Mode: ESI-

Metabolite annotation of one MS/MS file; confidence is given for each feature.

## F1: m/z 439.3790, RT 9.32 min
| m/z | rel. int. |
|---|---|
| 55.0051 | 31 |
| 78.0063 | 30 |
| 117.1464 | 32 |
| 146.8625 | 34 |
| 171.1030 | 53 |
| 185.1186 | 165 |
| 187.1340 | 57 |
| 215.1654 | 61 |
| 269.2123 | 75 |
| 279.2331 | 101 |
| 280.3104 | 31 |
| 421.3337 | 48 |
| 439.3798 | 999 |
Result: Ion formula C27H51O4-; adduct and structure open. Confidence 0.95.
Assigned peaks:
171.1030 C9H15O3-
185.1186 C10H17O3-
187.1340 C10H19O3-
215.1654 C12H23O3-
269.2123 C16H29O3-
279.2331 C18H31O2-
439.3798 precursor

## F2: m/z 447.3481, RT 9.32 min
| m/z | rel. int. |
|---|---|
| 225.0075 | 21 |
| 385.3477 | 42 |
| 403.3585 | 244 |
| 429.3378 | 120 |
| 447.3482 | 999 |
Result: Likely formula C28H48O4 ([M-H]-, ion C28H47O4-). Confidence 0.97.
Assigned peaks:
385.3477 C27H45O- (loss of CH2O3)
403.3585 C27H47O2- (loss of CO2)
429.3378 C28H45O3- (loss of H2O)
447.3482 precursor

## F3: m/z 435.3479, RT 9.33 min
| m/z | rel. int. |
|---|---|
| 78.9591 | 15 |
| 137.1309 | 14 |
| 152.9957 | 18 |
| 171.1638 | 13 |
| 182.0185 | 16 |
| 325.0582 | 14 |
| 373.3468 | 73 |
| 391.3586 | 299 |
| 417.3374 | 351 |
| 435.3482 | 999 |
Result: Likely formula C27H48O4 ([M-H]-, ion C27H47O4-). Confidence 0.96.
Assigned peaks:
373.3468 C26H45O- (loss of CH2O3)
391.3586 C26H47O2- (loss of CO2)
417.3374 C27H45O3- (loss of H2O)
435.3482 precursor

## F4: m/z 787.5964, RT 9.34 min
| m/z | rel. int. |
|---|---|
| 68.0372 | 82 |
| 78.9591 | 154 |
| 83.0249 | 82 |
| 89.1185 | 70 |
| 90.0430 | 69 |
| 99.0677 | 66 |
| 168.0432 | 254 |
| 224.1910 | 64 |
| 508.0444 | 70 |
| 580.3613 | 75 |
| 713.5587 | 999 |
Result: [M+CH3COO]- of SM 36:2;O2, C41H81N2O6P. Confidence 0.95.
Assigned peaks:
78.9591 O3P-
83.0249 C3H3N2O-
168.0432 C4H11NO4P-
713.5587 C40H78N2O6P- (loss of C3H6O2)

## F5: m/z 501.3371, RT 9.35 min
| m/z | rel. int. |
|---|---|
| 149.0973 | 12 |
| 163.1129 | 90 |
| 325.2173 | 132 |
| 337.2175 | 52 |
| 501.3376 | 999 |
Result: Ion formula C34H45O3-; adduct and structure open. Confidence 1.00.
Assigned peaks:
149.0973 C10H13O-
163.1129 C11H15O-
325.2173 C22H29O2-
337.2175 C23H29O2-
501.3376 precursor

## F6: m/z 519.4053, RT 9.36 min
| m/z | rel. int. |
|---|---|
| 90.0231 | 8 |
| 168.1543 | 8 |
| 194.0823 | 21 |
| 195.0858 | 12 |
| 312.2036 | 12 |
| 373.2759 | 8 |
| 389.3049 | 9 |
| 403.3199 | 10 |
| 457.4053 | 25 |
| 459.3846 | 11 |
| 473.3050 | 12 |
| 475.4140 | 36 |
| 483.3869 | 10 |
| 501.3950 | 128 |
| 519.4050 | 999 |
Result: Ion formula C32H55O5-; adduct and structure open. Confidence 0.99.
Assigned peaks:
373.2759 C24H37O3-
457.4053 C31H53O2- (loss of CH2O3)
459.3846 C30H51O3- (loss of C2H4O2)
501.3950 C32H53O4- (loss of H2O)
519.4050 precursor

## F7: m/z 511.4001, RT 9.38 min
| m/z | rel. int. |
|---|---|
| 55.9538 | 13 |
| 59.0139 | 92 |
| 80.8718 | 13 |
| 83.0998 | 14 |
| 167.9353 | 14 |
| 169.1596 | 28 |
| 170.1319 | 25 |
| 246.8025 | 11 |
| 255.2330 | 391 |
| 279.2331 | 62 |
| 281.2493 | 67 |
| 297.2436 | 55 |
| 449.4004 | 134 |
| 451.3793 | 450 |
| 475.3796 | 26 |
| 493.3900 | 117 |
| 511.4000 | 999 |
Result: Ion formula C30H55O6-; adduct and structure open. Confidence 1.00.
Assigned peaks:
59.0139 C2H3O2-
169.1596 C11H21O-
255.2330 C16H31O2-
279.2331 C18H31O2-
281.2493 C18H33O2-
297.2436 C18H33O3-
449.4004 C29H53O3- (loss of CH2O3)
451.3793 C28H51O4- (loss of C2H4O2)
475.3796 C30H51O4- (loss of 2 H2O)
493.3900 C30H53O5- (loss of H2O)
511.4000 precursor

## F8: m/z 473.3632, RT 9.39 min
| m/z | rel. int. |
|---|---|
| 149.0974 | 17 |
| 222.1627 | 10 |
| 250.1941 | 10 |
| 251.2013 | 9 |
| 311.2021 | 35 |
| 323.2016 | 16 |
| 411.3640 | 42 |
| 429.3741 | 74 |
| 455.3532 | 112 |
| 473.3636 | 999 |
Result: Likely formula C30H50O4 ([M-H]-, ion C30H49O4-). Confidence 0.97.
Assigned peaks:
149.0974 C10H13O-
251.2013 C16H27O2-
411.3640 C29H47O- (loss of CH2O3)
429.3741 C29H49O2- (loss of CO2)
455.3532 C30H47O3- (loss of H2O)
473.3636 precursor
